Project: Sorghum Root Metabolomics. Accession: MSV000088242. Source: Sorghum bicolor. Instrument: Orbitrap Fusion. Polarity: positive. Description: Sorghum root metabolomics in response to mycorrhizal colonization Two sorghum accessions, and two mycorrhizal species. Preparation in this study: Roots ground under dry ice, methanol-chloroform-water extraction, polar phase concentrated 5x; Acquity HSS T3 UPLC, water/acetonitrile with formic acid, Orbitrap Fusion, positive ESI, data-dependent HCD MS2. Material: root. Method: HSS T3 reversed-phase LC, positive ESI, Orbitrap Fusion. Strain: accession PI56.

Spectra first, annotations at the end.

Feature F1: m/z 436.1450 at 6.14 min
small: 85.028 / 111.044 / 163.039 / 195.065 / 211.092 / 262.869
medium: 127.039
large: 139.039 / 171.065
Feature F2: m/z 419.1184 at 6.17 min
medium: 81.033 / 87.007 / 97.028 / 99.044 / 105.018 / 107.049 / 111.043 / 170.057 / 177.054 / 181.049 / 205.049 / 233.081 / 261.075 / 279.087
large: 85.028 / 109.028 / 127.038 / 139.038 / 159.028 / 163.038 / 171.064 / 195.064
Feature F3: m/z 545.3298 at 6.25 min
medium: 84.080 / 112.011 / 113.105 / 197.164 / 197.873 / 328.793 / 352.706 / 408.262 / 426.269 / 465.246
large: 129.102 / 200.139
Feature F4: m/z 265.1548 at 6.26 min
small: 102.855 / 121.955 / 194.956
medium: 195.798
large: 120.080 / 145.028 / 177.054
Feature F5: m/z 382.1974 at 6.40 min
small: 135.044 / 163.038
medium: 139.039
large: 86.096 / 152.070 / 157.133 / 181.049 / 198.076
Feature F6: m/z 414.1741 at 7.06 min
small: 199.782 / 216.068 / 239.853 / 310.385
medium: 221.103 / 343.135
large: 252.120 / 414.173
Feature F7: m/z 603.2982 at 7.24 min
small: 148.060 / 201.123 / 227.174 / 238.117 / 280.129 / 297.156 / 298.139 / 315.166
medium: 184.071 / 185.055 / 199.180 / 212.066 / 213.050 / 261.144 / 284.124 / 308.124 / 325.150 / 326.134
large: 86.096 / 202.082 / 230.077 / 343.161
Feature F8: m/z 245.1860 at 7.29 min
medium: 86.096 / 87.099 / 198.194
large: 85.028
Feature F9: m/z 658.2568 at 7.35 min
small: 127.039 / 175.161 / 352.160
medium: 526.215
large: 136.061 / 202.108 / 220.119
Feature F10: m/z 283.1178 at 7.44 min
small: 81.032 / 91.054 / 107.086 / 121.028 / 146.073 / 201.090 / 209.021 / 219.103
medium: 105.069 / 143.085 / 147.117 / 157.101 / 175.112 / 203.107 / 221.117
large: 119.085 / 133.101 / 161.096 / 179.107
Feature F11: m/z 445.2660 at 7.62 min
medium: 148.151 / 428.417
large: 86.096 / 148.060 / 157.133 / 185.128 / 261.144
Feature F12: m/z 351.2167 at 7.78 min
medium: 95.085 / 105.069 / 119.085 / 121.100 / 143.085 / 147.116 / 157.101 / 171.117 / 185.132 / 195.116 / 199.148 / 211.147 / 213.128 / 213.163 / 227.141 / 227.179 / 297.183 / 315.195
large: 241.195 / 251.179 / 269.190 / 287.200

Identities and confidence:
F1 (436.1450): Likely formula C17H22O12 ([M+NH4]+, ion C17H26NO12+).
Peak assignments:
  85.028 = C4H5O2+
  111.044 = C6H7O2+
  127.039 = C6H7O3+
  139.039 = C7H7O3+
  163.039 = C9H7O3+
  171.065 = C8H11O4+
Ranked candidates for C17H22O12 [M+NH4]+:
  COc1cc(OC2OC(COC(=O)CC(=O)O)C(O)C(O)C2O)cc(OC)c1O (in silico) (15%)
  COc1cc(O)cc(OC)c1OC1OC(COC(=O)CC(=O)O)C(O)C(O)C1O (in silico) (6%)
  none of these (79%)
F2 (419.1184): Likely formula C17H22O12 ([M+H]+, ion C17H23O12+). Likely class: Organooxygen compounds.
Peak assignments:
  81.033 = C5H5O+
  85.028 = C4H5O2+
  87.007 = C3H3O3+
  97.028 = C5H5O2+
  99.044 = C5H7O2+
  105.018 = C3H5O4+
  107.049 = C7H7O+
  109.028 = C6H5O2+
  111.043 = C6H7O2+
  127.038 = C6H7O3+
  139.038 = C7H7O3+
  159.028 = C6H7O5+
  163.038 = C9H7O3+
  170.057 = C8H10O4+•
  171.064 = C8H11O4+
  177.054 = C10H9O3+
  181.049 = C9H9O4+
  195.064 = C10H11O4+
  205.049 = C11H9O4+
  261.075 = C14H13O5+
Ranked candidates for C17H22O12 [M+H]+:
  COc1cc(OC2OC(COC(=O)CC(=O)O)C(O)C(O)C2O)cc(OC)c1O (in silico) (15%)
  none of these (85%)
F3 (545.3298): Likely formula C24H44N6O8 ([M+H]+, ion C24H45N6O8+). Likely class: Carboxylic acids and derivatives. Confidence 0.94.
Peak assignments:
  84.080 = C5H10N+
  129.102 = C6H13N2O+
  197.164 = C11H21N2O+
  200.139 = C9H18N3O2+
  408.262 = C23H32N6O+•
  426.269 = C20H36N5O5+
F4 (265.1548): [M+H]+ of C14H20N2O3: Feruloylputrescine, COc1cc(C=CC(=O)NCCCCN)ccc1O. Likely class: Cinnamic acids and derivatives.
Peak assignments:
  120.080 = C8H10N+
  145.028 = C9H5O2+
  177.054 = C10H9O3+ feruloyl acylium
Ranked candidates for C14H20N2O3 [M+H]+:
  Feruloylputrescine, COc1cc(C=CC(=O)NCCCCN)ccc1O (97%)
  none of these (3%)
F5 (382.1974): Likely formula C18H27N3O6 ([M+H]+, ion C18H28N3O6+).
Peak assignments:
  86.096 = C5H12N+
  139.039 = C7H7O3+
  152.070 = C8H10NO2+
  157.133 = C8H17N2O+
  181.049 = C9H9O4+
  198.076 = C9H12NO4+
F6 (414.1741): No confident match or formula.
F7 (603.2982): Likely formula C25H42N6O11 ([M+H]+, ion C25H43N6O11+). Likely class: Carboxylic acids and derivatives.
Peak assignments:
  86.096 = C5H12N+
  184.071 = C7H10N3O3+
  185.055 = C7H9N2O4+
  199.180 = C11H23N2O+
  202.082 = C7H12N3O4+
  212.066 = C8H10N3O4+
  230.077 = C8H12N3O5+
  284.124 = C14H20O6+•
  326.134 = C16H22O7+•
  343.161 = C16H25NO7+•
F8 (245.1860): Likely formula C12H24N2O3 ([M+H]+, ion C12H25N2O3+). Confidence 0.92.
Peak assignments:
  85.028 = C4H5O2+
  86.096 = C5H12N+
F9 (658.2568): Ion C34H34F2N7O5+; neutral C34H33F2N7O5, RDBE 21; structure open.
Peak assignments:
  136.061 = C5H6N5+
F10 (283.1178): Ion formula C14H19O6+; adduct and structure open.
Peak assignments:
  105.069 = C8H9+
  119.085 = C9H11+
  133.101 = C10H13+
  143.085 = C11H11+
  147.117 = C11H15+
  157.101 = C12H13+
  161.096 = C11H13O+
  175.112 = C12H15O+
  179.107 = C11H15O2+
  203.107 = C13H15O2+ (CH4O4 lost)
  221.117 = C13H17O3+ (CH2O3 lost)
F11 (445.2660): Likely formula C20H36N4O7 ([M+H]+, ion C20H37N4O7+).
Peak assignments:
  86.096 = C5H12N+
  148.060 = C5H10NO4+
  157.133 = C8H17N2O+
  185.128 = C9H17N2O2+
  261.144 = C11H21N2O5+
F12 (351.2167): Ion formula C20H31O5+; adduct and structure open.
Peak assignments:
  95.085 = C7H11+
  105.069 = C8H9+
  119.085 = C9H11+
  121.100 = C9H13+
  143.085 = C11H11+
  147.116 = C11H15+
  157.101 = C12H13+
  171.117 = C13H15+
  185.132 = C14H17+
  199.148 = C15H19+
  213.163 = C16H21+
  227.179 = C17H23+
  241.195 = C18H25+
  251.179 = C19H23+
  269.190 = C19H25O+ (CH6O4 lost)
  287.200 = C19H27O2+ (CH2O2 + H2O lost)
  297.183 = C20H25O2+ (3 H2O lost)
